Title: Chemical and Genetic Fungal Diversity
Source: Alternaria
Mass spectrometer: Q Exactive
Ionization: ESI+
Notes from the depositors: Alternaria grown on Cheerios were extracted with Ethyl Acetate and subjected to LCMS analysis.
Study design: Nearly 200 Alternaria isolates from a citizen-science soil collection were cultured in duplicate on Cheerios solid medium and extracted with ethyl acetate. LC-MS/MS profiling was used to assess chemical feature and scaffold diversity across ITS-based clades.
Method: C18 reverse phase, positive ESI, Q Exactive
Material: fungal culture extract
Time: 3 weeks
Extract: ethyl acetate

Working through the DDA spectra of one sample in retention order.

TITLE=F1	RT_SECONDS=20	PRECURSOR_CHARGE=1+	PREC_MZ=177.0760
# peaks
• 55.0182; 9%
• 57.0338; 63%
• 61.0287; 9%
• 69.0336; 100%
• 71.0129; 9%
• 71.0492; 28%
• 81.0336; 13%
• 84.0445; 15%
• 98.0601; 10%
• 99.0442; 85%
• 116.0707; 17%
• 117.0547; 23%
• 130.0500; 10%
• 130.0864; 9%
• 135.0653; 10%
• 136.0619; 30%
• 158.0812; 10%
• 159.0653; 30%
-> Main product ions: 159.0653 C7H11O4+, 99.0442 C5H7O2+, 69.0336 C4H5O+, 57.0338 C3H5O+. The ion is C7H13O5+.

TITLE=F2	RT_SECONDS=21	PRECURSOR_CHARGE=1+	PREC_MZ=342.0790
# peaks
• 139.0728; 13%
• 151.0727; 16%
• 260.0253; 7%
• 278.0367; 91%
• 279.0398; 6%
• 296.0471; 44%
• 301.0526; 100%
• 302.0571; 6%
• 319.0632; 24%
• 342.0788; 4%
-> No confident match or formula.

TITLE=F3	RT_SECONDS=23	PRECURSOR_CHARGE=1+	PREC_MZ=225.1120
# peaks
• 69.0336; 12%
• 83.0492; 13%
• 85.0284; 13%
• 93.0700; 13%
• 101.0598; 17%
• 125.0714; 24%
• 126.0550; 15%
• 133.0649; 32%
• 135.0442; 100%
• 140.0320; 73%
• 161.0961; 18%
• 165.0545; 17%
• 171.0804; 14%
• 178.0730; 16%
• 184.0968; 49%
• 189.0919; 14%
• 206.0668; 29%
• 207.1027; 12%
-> Fragments: 165.0545 C9H9O3+, 161.0961 C11H13O+, 135.0442 C8H7O2+, 133.0649 C9H9O+. Ion C12H17O4+, likely [M+H]+ of C12H16O4; structure open.
